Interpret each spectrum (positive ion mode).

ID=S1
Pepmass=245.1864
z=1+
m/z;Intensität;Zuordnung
85.0283;637;C4H5O2+
85.0630;28;
86.0966;999;C5H12N+
87.0995;114;
91.0552;17;
115.0749;21;
123.1176;18;
132.0870;29;
133.1077;36;
137.1007;23;
144.1020;32;
161.1300;22;
161.9601;17;
174.0956;19;
187.0977;191;
188.0669;45;
198.1370;51;
199.1823;19;
202.1313;40;
233.1563;19;
243.1314;23;
245.1859;245;C12H25N2O3+ (precursor)
-> Composition C12H25N2O3+; not identified further. Retention 2.5 min.

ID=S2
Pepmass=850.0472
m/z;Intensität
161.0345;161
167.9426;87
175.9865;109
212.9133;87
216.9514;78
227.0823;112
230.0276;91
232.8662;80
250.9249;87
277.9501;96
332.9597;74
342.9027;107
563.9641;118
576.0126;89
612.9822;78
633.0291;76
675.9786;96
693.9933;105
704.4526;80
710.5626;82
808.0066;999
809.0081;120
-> Unknown. Retention 1.4 min.

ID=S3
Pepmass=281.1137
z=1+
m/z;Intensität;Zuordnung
91.0537;49;C7H7+
120.0810;999;C8H10N+
121.0833;80;
130.0649;94;C9H8N+
131.0497;71;C9H7O+
132.0665;100;C5H10NO3+
149.0619;56;
166.0870;685;C9H12NO2+
167.0874;48;
175.0844;130;
181.0739;44;
182.0664;66;
200.0701;217;C12H10NO2+
221.0914;177;C11H13N2O3+
234.1138;51;
235.1113;303;
246.0795;295;
262.1349;67;
263.1022;87;C13H15N2O4+
264.1061;43;
272.0503;44;
281.1124;256;C13H17N2O5+ (precursor)
-> [M+H]+ of C13H16N2O5: Asp-Phe, NC(CC(=O)O)C(=O)NC(Cc1ccccc1)C(=O)O, or an isomer much like it. Retention 2.2 min.
Candidates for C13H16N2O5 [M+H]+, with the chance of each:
  92% Asp-Phe, NC(CC(=O)O)C(=O)NC(Cc1ccccc1)C(=O)O
  8% not listed

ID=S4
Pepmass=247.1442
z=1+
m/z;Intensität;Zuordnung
85.0290;47;C4H5O2+
89.0390;18;
115.0556;19;
117.0686;22;
118.0648;142;C8H8N+
118.0856;31;
132.0418;14;
138.0502;16;
143.0724;25;
144.0804;101;C10H10N+
146.0600;392;C9H8NO+
147.0652;23;
170.0610;110;C11H8NO+
183.1109;53;
186.9926;21;
187.0968;63;
188.0705;999;C11H10NO2+
189.0745;170;
222.0658;14;
229.1105;18;
230.1296;17;
247.1451;222;C14H19N2O2+ (precursor)
-> Composition C14H19N2O2+; not identified further. Retention 2.2 min.

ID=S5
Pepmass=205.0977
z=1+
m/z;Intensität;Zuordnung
84.9587;17;
115.0538;14;C9H7+
118.0657;117;C8H8N+
130.0664;30;
131.0703;13;
132.0810;43;C9H10N+
142.0661;33;C10H8N+
143.0729;46;
144.0807;91;C10H10N+
145.0858;17;
146.0603;326;C9H8NO+
147.0625;41;
159.0903;59;
170.0594;37;C11H8NO+
188.0713;999;C11H10NO2+
189.0742;77;
190.0717;12;
205.0973;84;C11H13N2O2+ (precursor)
-> Tryptophan, C11H12N2O2, [M+H]+, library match (level 2). SMILES NC(Cc1c[nH]c2ccccc12)C(=O)O Ambiguous: O=C(O)CNCc1c[nH]c2ccccc12 fits too. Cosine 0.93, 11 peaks. Retention 1.6 min.

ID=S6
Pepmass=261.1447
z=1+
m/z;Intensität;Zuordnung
84.0447;401;C4H6NO+
84.0790;50;
86.0968;503;C5H12N+
98.9749;39;
100.1132;96;
102.0561;39;
132.1014;484;C6H14NO2+
141.0629;88;
142.0514;55;
150.0993;42;
152.0973;52;
170.1253;40;
197.1294;569;C10H17N2O2+
198.1337;94;
224.7732;41;
225.1213;88;
243.0975;40;
243.1349;999;C11H19N2O4+
243.2061;44;
244.1381;190;
256.9593;48;
261.1443;140;C11H21N2O5+ (precursor)
-> Likely formula C11H20N2O5 ([M+H]+, ion C11H21N2O5+). Retention 1.9 min.
Candidates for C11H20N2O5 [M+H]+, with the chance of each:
  43% glutamylisoleucine, CCC(C)C(NC(=O)C(N)CCC(=O)O)C(=O)O
  3% Glu-Leu, CC(C)CC(NC(=O)C(N)CCC(=O)O)C(=O)O
  3% gamma-Glu-Ile, CCC(C)C(NC(=O)CCC(N)C(=O)O)C(=O)O
  51% not listed

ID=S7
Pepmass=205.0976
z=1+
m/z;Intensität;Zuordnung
84.9606;14;
115.0532;11;
117.0564;12;
118.0650;80;C8H8N+
130.0660;27;
132.0815;35;C9H10N+
142.0648;15;
143.0723;22;
144.0803;54;C10H10N+
146.0604;262;C9H8NO+
147.0623;24;
159.0925;59;C10H11N2+
160.0935;12;
170.0612;28;
188.0717;999;
189.0742;102;
205.0988;96;C11H13N2O2+ (precursor)
-> Putatively Tryptophan (C11H12N2O2, [M+H]+): NC(Cc1c[nH]c2ccccc12)C(=O)O Ambiguous: O=C(O)CNCc1c[nH]c2ccccc12 fits too. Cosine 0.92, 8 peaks. Retention 1.6 min.

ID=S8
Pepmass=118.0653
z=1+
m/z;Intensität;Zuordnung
87.0020;7;
91.0541;51;C7H7+
91.9906;8;
99.9464;6;
105.0407;7;
115.0556;6;
116.0621;7;
118.0650;999;
-> Composition C8H8N+; not identified further. Retention 2.1 min.

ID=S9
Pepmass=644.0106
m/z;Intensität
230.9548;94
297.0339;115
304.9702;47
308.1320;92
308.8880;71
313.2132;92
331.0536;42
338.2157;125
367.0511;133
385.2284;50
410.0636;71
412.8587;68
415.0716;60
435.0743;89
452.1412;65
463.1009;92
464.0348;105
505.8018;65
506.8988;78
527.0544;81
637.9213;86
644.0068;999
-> Unknown. Retention 1.5 min.

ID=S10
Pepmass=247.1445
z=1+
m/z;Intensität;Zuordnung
85.0292;98;C4H5O2+
86.0961;21;
113.1082;21;
118.0637;100;
132.0963;22;
140.0483;20;
141.0986;29;
142.0657;50;C10H8N+
143.0724;46;
144.0832;75;
146.0599;569;C9H8NO+
147.0640;117;
160.0797;23;
169.0847;27;
170.0638;51;
183.1166;26;
187.0977;49;
188.0712;999;C11H10NO2+
189.0725;111;
201.1279;21;
204.9928;37;
247.1447;201;C14H19N2O2+ (precursor)
-> Composition C14H19N2O2+; not identified further. Retention 2.2 min.

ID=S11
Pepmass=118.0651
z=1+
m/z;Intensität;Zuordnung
79.0187;11;
83.9473;11;
91.0535;59;C7H7+
108.0383;10;
115.0542;14;
118.0650;999;C8H8N+ (precursor)
-> Composition C8H8N+; not identified further. Retention 2.1 min.

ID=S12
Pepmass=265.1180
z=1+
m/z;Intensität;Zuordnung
83.0585;38;
84.0449;93;C4H6NO+
91.0556;64;
117.0731;42;
120.0816;150;C8H10N+
123.1156;23;
129.0666;101;C5H9N2O2+
130.0497;999;C5H8NO3+ from *C(CCC(N)=O)C(=O)O
131.0516;62;
136.0772;109;
147.0763;126;C5H11N2O3+ from *NC(CCC(N)=O)C(=O)O
165.0583;23;
193.1397;26;
197.1294;35;
202.1127;23;
207.0695;25;
219.1105;38;
226.1057;25;
247.1085;44;C13H15N2O3+
248.0919;76;C13H14NO4+
255.0257;26;
265.1191;218;C13H17N2O4+ (precursor)
-> [M+H]+ of C13H16N2O4: Phenylacetylglutamine, NC(=O)CCC(NC(=O)Cc1ccccc1)C(=O)O. Retention 2.4 min.
Candidates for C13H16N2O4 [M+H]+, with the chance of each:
  91% Phenylacetylglutamine, NC(=O)CCC(NC(=O)Cc1ccccc1)C(=O)O
  9% not listed

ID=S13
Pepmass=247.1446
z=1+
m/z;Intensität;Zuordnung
85.0284;31;
115.0553;24;
117.0703;17;
118.0646;151;C8H8N+
142.0661;12;
143.0726;46;
144.0809;111;C10H10N+
145.0828;11;
146.0598;322;C9H8NO+
147.0629;37;
170.0601;50;C11H8NO+
187.0997;15;
188.0717;999;C11H10NO2+
189.0749;161;
247.1448;177;C14H19N2O2+ (precursor)
-> Composition C14H19N2O2+; not identified further. Retention 2.4 min.

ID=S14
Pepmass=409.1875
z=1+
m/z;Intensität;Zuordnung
115.0541;14;
118.0649;57;C8H8N+
132.0816;16;
142.0660;20;
143.0728;19;
144.0811;49;C10H10N+
146.0596;248;C9H8NO+
159.0942;30;
170.0606;41;C11H8NO+
188.0707;999;C11H10NO2+
189.0746;141;
190.0759;11;
205.0978;845;C11H13N2O2+
206.1005;83;
207.1073;13;
-> Composition C22H25N4O4+; not identified further. Retention 2.2 min.

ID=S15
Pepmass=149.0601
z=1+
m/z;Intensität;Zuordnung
79.0551;174;C6H7+
84.0473;129;
84.9613;383;
88.0277;49;
93.0690;109;C7H9+
95.0490;43;C6H7O+
102.9707;184;
103.0551;999;C8H7+
105.0704;41;C8H9+
107.0485;598;C7H7O+
108.0511;133;
112.9554;36;
120.0847;54;
121.0615;141;
122.0600;61;
130.0518;77;
131.0488;979;C9H7O+
132.0034;70;
136.9537;44;
149.0613;696;C9H9O2+ (precursor)
-> Likely formula C9H8O2 ([M+H]+, ion C9H9O2+). Retention 1.2 min.

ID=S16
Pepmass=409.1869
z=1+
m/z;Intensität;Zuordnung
97.9866;28;
118.0583;31;
130.0621;25;
131.0714;35;
144.0777;33;
146.0601;309;C9H8NO+
159.0966;32;
164.9631;34;
170.0592;67;
184.0723;40;C7H10N3O3+
188.0700;999;C11H10NO2+
189.0760;125;
203.0522;26;
205.0973;984;C11H13N2O2+
206.0985;110;
227.0839;61;
240.0049;25;
245.0513;32;
261.0546;30;
281.1189;39;
405.2783;27;
407.1763;28;
-> Composition C22H25N4O4+; not identified further. Class: Indoles and derivatives. Retention 2.0 min.

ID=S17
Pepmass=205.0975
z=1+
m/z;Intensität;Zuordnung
115.0545;26;C9H7+
117.0566;12;
118.0655;119;C8H8N+
119.0703;15;
130.0666;30;
132.0805;48;C9H10N+
142.0650;26;C10H8N+
143.0736;25;
144.0805;90;C10H10N+
146.0598;326;C9H8NO+
147.0642;50;
159.0918;40;C10H11N2+
170.0602;35;C11H8NO+
188.0711;999;C11H10NO2+
189.0738;119;
205.0972;99;C11H13N2O2+ (precursor)
-> Neutral formula C11H12N2O2 ([M+H]+); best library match Tryptophan, SMILES NC(Cc1c[nH]c2ccccc12)C(=O)O. The isomer O=C(O)CNCc1c[nH]c2ccccc12 fits about as well. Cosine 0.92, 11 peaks. Retention 1.9 min.

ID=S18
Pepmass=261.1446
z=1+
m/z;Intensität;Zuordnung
86.0964;243;C5H12N+
102.0534;69;
113.0696;66;
113.9652;66;
115.0022;68;C4H3O4+
125.0649;88;
132.1019;529;C6H14NO2+
141.9548;66;
169.1361;79;
172.9899;80;
179.0620;72;
193.0065;108;
195.9544;82;
197.1305;224;
201.0816;79;
203.0529;169;
217.0085;71;
220.9777;105;
237.0094;82;
243.1338;999;C11H19N2O4+
244.1390;161;
245.1288;85;
-> Likely formula C11H20N2O5 ([M+H]+, ion C11H21N2O5+). Retention 1.7 min.
Candidates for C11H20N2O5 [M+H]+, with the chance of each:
  23% gamma-Glutamylleucine, CC(C)CC(NC(=O)CCC(N)C(=O)O)C(=O)O
  77% not listed

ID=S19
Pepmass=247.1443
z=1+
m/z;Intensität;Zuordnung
85.0281;21;
115.0542;22;
118.0651;95;C8H8N+
142.0657;14;
143.0726;32;
144.0809;90;C10H10N+
146.0605;336;C9H8NO+
147.0638;49;
170.0609;24;
187.0989;19;
188.0714;999;C11H10NO2+
189.0749;113;
247.1450;190;C14H19N2O2+ (precursor)
-> Composition C14H19N2O2+; not identified further. Retention 2.4 min.

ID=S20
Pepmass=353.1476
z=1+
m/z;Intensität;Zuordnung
120.0774;129;
126.0524;115;C4H9NNaO2+
130.0648;44;C9H8N+
149.0605;158;C9H9O2+
166.0883;553;
167.0682;112;C7H12NaO3+
167.0857;100;C13H11+
187.1522;76;
188.0697;999;C11H10NO2+
189.0097;49;
189.0334;119;
189.0757;71;
189.1310;102;
196.0320;78;
217.0504;58;C12H9O4+
261.0279;56;
261.0620;49;
262.0226;66;
284.9169;66;
308.1133;83;
312.0313;61;
349.1749;68;
-> Composition C18H22N2NaO4+; not identified further. Retention 1.3 min.

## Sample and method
Organism: Homo sapiens
Instrument: maXis 4G
Preparation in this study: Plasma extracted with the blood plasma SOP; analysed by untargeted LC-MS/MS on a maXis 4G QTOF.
Material: blood plasma
Clinical group: healthy
Title: Nobel twin study blood plasma
Keywords: blood, serum, twins, NAFLD, Cirrhosis
Repository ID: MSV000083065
